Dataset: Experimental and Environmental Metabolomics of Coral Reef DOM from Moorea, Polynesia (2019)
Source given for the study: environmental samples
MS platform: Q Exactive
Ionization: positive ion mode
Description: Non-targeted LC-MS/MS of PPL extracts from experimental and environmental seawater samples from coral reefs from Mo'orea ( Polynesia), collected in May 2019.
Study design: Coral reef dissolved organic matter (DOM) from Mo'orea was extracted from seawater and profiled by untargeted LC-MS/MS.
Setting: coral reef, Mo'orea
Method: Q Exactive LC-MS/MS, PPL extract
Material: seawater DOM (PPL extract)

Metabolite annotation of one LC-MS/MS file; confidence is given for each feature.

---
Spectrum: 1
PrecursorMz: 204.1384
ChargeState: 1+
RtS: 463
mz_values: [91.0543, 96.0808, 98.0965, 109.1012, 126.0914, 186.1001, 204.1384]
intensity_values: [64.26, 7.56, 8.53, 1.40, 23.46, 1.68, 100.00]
ann: ["C7H7+", "C6H10N+", "C6H12N+", null, "C7H12NO+ (C6H6 lost)", null, "C13H18NO+ precursor"]
ID: Ion C13H18NO+, likely [M+H]+ of C13H17NO; structure open. Estimated probability 0.96.

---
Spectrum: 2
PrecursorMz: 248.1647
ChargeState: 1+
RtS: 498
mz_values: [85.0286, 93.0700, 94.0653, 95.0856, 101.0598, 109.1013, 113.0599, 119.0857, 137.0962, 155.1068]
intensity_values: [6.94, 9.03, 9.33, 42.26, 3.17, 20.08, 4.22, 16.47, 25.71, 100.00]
ann: ["C4H5O2+", "C7H9+", "C6H8N+", "C7H11+", null, "C8H13+", "C6H9O2+", "C9H11+", "C9H13O+", "C9H15O2+ (C6H7N lost)"]
ID: Composition C15H22NO2+; not identified further. Estimated probability 1.00.

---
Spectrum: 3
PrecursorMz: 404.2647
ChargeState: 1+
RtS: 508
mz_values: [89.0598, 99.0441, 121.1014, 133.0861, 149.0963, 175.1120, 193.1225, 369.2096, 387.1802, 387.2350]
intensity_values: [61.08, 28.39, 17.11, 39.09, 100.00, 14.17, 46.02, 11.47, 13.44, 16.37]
ann: ["C4H9O2+", "C5H7O2+", "C9H13+", "C6H13O3+", "C10H13O+", "C12H15O+", "C12H17O2+", null, null, null]
ID: Ion C20H38NO7+, likely [M+NH4]+ of C20H34O7; structure open. Estimated probability 0.94.

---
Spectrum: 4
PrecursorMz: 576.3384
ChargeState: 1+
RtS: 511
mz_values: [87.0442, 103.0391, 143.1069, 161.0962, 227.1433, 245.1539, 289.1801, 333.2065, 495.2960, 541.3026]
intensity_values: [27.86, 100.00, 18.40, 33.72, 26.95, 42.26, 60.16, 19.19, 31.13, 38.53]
ann: ["C4H7O2+", "C4H7O3+", "C8H15O2+", "C11H13O+", "C16H19O+", "C16H21O2+", "C18H25O3+", null, "C27H43O8+ (CH7NO3 lost)", "C28H45O10+ (H2O + NH3 lost)"]
ID: Ion C28H50NO11+, likely [M+NH4]+ of C28H46O11; structure open. Class: Benzene and substituted derivatives. Estimated probability 0.98.

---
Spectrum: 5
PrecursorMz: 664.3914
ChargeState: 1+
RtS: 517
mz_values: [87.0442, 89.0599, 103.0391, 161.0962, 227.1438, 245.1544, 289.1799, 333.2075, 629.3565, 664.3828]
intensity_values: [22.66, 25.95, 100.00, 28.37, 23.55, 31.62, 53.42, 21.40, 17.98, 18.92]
ann: ["C4H7O2+", "C4H9O2+", "C4H7O3+", "C11H13O+", "C16H19O+", "C16H21O2+", "C18H25O3+", null, null, null]
ID: Ion C32H58NO13+, likely [M+NH4]+ of C32H54O13; structure open. Estimated probability 0.91.

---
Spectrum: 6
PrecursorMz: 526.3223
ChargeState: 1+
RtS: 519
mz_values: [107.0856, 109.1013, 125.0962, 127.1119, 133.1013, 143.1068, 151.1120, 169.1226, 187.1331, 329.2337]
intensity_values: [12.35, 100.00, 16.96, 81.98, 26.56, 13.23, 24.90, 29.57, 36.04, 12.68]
ann: ["C8H11+", "C8H13+", "C8H13O+", "C8H15O+", "C10H13+", "C8H15O2+", "C10H15O+", "C10H17O2+", "C10H19O3+", null]
ID: Ion C24H48NO11+, likely [M+NH4]+ of C24H44O11; structure open. Class: Fatty Acyls. Estimated probability 0.99.

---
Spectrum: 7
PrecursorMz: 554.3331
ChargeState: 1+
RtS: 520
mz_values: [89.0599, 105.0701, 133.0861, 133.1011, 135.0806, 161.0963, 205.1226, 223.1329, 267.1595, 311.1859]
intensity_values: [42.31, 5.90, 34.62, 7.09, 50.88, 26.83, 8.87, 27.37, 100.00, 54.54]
ann: ["C4H9O2+", "C8H9+", "C6H13O3+", "C10H13+", "C9H11O+", "C11H13O+", "C13H17O2+", "C13H19O3+", "C15H23O4+", "C17H27O5+"]
ID: Ion C29H48NO9+, likely [M+NH4]+ of C29H44O9; structure open. Class: Benzene and substituted derivatives. Estimated probability 0.96.
Candidates for C29H44O9 [M+NH4]+, with the chance of each: 0.16 CC(C)(c1ccc(OCCOCCOCCO)cc1)c1ccc(OCCOCCOCCOCCO)cc1 (in silico) | 0.06 CC(C)(c1ccc(OCCOCCOCCO)cc1)c1ccc(OCCOCCOCCO)c(CCO)c1 | 0.78 none of these

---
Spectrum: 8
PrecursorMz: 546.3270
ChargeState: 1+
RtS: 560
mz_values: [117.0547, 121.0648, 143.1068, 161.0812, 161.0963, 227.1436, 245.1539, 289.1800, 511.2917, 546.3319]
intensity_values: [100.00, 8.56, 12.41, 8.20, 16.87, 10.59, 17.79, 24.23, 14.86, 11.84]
ann: ["C5H9O3+", "C8H9O+", "C8H15O2+", "C7H13O4+", "C11H13O+", "C16H19O+", "C16H21O2+", "C18H25O3+", "C27H43O9+ (H2O + NH3 lost)", "C27H48NO10+ precursor"]
ID: Ion C27H48NO10+, likely [M+NH4]+ of C27H44O10; structure open. Estimated probability 0.93.

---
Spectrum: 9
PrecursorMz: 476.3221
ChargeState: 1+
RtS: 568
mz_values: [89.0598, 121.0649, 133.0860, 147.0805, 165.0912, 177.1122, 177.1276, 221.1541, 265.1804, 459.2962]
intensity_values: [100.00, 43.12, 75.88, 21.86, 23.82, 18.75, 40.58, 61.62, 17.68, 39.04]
ann: ["C4H9O2+", "C8H9O+", "C6H13O3+", "C10H11O+", "C10H13O2+", "C8H17O4+", "C12H17O+", "C14H21O2+", null, "C24H43O8+ (NH3 lost)"]
ID: Ion C24H46NO8+, likely [M+NH4]+ of C24H42O8; structure open. Estimated probability 0.97.
Candidates for C24H42O8 [M+NH4]+, with the chance of each: 0.12 CC(C)(C)c1ccc(OCCOCCOCCOCCOCCOCCOCCO)cc1 (in silico) | 0.03 CCC(C)c1ccc(OCCOCCOCCOCCOCCOCCOCCO)cc1 (in silico) | 0.85 none of these

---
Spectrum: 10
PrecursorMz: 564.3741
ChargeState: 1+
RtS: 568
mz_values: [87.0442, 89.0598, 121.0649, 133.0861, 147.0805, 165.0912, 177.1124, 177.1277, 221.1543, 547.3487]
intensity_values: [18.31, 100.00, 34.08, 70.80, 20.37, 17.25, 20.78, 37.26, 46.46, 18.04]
ann: ["C4H7O2+", "C4H9O2+", "C8H9O+", "C6H13O3+", "C10H11O+", "C10H13O2+", "C8H17O4+", "C12H17O+", "C14H21O2+", "C28H51O10+ (NH3 lost)"]
ID: Ion C28H54NO10+, likely [M+NH4]+ of C28H50O10; structure open. Class: Benzene and substituted derivatives. Estimated probability 0.96.
Candidates for C28H50O10 [M+NH4]+, with the chance of each: 0.14 CC(C)(C)c1ccc(OCCOCCOCCOCCOCCOCCOCCOCCOCCO)cc1 (in silico) | 0.86 none of these

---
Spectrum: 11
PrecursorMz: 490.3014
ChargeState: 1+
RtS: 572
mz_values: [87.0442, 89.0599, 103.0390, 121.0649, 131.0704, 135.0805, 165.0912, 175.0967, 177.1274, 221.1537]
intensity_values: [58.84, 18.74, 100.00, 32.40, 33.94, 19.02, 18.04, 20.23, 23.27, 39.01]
ann: ["C4H7O2+", "C4H9O2+", "C4H7O3+", "C8H9O+", "C6H11O3+", "C9H11O+", "C10H13O2+", "C8H15O4+", "C12H17O+", "C14H21O2+"]
ID: Tentative composition C24H44NO9+. Estimated probability 0.73.

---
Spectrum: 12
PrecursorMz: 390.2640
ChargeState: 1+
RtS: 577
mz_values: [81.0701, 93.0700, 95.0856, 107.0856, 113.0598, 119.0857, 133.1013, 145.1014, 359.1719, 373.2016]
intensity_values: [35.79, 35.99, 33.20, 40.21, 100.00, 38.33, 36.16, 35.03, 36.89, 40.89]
ann: ["C6H9+", "C7H9+", "C7H11+", "C8H11+", "C6H9O2+", "C9H11+", "C10H13+", "C11H13+", null, null]
ID: Composition C23H36NO4+; not identified further. Estimated probability 1.00.

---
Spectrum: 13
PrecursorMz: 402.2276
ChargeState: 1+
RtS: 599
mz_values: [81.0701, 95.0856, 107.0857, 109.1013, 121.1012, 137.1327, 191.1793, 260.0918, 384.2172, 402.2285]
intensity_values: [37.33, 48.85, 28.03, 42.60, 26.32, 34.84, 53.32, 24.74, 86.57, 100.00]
ann: ["C6H9+", "C7H11+", "C8H11+", "C8H13+", "C9H13+", "C10H17+", "C14H23+", "C14H14NO4+", "C23H30NO4+ (H2O lost)", "C23H32NO5+ precursor"]
ID: Composition C23H32NO5+; not identified further. Estimated probability 1.00.

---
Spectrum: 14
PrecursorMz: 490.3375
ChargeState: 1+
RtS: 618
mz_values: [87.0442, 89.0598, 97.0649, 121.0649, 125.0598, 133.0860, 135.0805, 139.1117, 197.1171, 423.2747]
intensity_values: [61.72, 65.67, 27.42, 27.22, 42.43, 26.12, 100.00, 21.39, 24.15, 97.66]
ann: ["C4H7O2+", "C4H9O2+", "C6H9O+", "C8H9O+", "C7H9O2+", "C6H13O3+", "C9H11O+", "C9H15O+", "C11H17O3+", "C24H39O6+ (CH9NO2 lost)"]
ID: Ion C25H48NO8+, likely [M+NH4]+ of C25H44O8; structure open. Estimated probability 0.95.

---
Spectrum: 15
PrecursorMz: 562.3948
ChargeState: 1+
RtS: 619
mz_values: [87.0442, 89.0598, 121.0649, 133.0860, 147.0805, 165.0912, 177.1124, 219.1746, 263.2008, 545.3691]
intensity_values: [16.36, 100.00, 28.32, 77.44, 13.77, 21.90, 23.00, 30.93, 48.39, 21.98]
ann: ["C4H7O2+", "C4H9O2+", "C8H9O+", "C6H13O3+", "C10H11O+", "C10H13O2+", "C8H17O4+", "C15H23O+", "C17H27O2+", "C29H53O9+ (NH3 lost)"]
ID: Ion C29H56NO9+, likely [M+NH4]+ of C29H52O9; structure open. Class: Benzene and substituted derivatives. Estimated probability 0.96.

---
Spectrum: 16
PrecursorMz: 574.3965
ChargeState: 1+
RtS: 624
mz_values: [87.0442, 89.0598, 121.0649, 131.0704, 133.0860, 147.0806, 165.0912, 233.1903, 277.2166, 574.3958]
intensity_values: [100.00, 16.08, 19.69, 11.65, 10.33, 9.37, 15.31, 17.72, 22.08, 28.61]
ann: ["C4H7O2+", "C4H9O2+", "C8H9O+", "C6H11O3+", "C6H13O3+", "C10H11O+", "C10H13O2+", "C16H25O+", "C18H29O2+", "C30H56NO9+ precursor"]
ID: Ion C30H56NO9+, likely [M+NH4]+ of C30H52O9; structure open. Estimated probability 0.96.
Candidates for C30H52O9 [M+NH4]+, with the chance of each: 0.18 CC(=O)OCCOCCOCCOCCOCCOCCOCCOc1ccc(C(C)(C)CC(C)(C)C)cc1 (in silico) | 0.17 CCCCCCCCc1ccc(OCCOCCOCCOCCOCCOCCOCCOC(C)=O)cc1 | 0.04 CCCCCCCCc1ccc(OCCOCCOCCOCCOCCOCCOCCOCC=O)cc1 | 0.61 none of these

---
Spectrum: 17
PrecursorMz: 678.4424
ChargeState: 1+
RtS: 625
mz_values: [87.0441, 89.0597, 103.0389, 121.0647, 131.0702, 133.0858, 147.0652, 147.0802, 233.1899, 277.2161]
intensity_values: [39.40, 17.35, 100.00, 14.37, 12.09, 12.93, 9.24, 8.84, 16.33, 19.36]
ann: ["C4H7O2+", "C4H9O2+", "C4H7O3+", "C8H9O+", "C6H11O3+", "C6H13O3+", "C6H11O4+", "C10H11O+", "C16H25O+", "C18H29O2+"]
ID: Ion C34H64NO12+, likely [M+NH4]+ of C34H60O12; structure open. Estimated probability 0.99.
Candidates for C34H60O12 [M+NH4]+, with the chance of each: 0.13 CC(C)(C)CC(C)(C)c1ccc(OCCOCCOCCOCCOCCOCCOCCOCCOCCOCC(=O)O)cc1 (in silico) | 0.09 CCCCCCCCc1ccc(OCCOCCOCCOCCOCCOCCOCCOCCOCCOCC(=O)O)cc1 | 0.78 none of these

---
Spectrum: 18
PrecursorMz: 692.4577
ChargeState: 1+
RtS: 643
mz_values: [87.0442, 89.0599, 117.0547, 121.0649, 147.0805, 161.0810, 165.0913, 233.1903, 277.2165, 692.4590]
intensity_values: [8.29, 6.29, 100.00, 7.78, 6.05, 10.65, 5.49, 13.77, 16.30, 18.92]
ann: ["C4H7O2+", "C4H9O2+", "C5H9O3+", "C8H9O+", "C10H11O+", "C7H13O4+", "C10H13O2+", "C16H25O+", "C18H29O2+", "C35H66NO12+ precursor"]
ID: Ion C35H66NO12+, likely [M+NH4]+ of C35H62O12; structure open. Class: Benzene and substituted derivatives. Estimated probability 0.99.
Candidates for C35H62O12 [M+NH4]+, with the chance of each: 0.20 COC(=O)COCCOCCOCCOCCOCCOCCOCCOCCOCCOc1ccc(C(C)(C)CC(C)(C)C)cc1 (in silico) | 0.06 CCCCCCCCc1ccc(OCCOCCOCCOCCOCCOCCOCCOCCOCCOCC(=O)OC)cc1 | 0.74 none of these

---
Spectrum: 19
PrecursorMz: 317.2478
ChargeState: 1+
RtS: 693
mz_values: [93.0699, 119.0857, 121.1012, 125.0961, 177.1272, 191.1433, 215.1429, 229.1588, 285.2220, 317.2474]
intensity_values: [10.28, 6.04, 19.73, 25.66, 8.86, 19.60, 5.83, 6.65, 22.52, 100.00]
ann: ["C7H9+", "C9H11+", "C9H13+", "C8H13O+", "C12H17O+", "C13H19O+", "C15H19O+", "C16H21O+ (C5H12O lost)", "C20H29O+ (CH4O lost)", "C21H33O2+ precursor"]
ID: Composition C21H33O2+; not identified further. Estimated probability 1.00.

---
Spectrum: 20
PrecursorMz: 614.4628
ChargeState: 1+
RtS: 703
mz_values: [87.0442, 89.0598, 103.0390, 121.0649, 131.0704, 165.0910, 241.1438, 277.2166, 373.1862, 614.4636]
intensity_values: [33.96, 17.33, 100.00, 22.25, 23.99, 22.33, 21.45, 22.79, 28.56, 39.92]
ann: ["C4H7O2+", null, "C4H7O3+", "C8H9O+", "C6H11O3+", "C10H13O2+", "C13H21O4+", "C18H29O2+", "C18H29O8+", "C34H64NO8+ precursor"]
ID: Ion C34H64NO8+, likely [M+NH4]+ of C34H60O8; structure open. Estimated probability 0.98.

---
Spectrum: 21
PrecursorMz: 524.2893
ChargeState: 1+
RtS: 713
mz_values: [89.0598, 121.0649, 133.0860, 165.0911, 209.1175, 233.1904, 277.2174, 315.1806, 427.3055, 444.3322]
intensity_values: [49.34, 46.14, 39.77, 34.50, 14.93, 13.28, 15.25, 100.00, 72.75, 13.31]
ann: ["C4H9O2+", "C8H9O+", "C6H13O3+", "C10H13O2+", "C12H17O3+", "C16H25O+", null, "C16H27O6+", "C24H43O6+ (H3NO3S lost)", "C24H46NO6+ (SO3 lost)"]
ID: Ion C24H46NO9S+, likely [M+NH4]+ of C24H42O9S; structure open. Class: Benzene and substituted derivatives. Estimated probability 0.99.
Candidates for C24H42O9S [M+NH4]+, with the chance of each: 0.21 CC(C)(C)CC(C)(C)c1ccc(OCCOCCOCCOCCOCCOS(=O)(=O)O)cc1 (in silico) | 0.79 none of these

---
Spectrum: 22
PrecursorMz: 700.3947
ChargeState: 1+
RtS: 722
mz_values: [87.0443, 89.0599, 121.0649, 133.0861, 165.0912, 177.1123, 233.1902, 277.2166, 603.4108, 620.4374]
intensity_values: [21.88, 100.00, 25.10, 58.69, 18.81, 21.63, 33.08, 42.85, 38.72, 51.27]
ann: ["C4H7O2+", "C4H9O2+", "C8H9O+", "C6H13O3+", "C10H13O2+", "C8H17O4+", "C16H25O+", "C18H29O2+", "C32H59O10+ (H3NO3S lost)", "C32H62NO10+ (SO3 lost)"]
ID: Composition C32H62NO13S+; not identified further. Estimated probability 0.93.

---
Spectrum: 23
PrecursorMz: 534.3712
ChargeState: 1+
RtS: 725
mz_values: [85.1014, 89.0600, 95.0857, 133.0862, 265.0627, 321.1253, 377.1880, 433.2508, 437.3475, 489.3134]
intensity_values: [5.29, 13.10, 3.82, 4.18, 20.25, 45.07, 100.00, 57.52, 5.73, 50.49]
ann: ["C6H13+", null, null, null, "C13H14O4P+", "C17H22O4P+", "C21H30O4P+", "C25H38O4P+", null, "C29H46O4P+ (C2H7N lost)"]
ID: Formula C31H52NO4P ([M+H]+), rings plus double bonds: 7. No structure assigned.
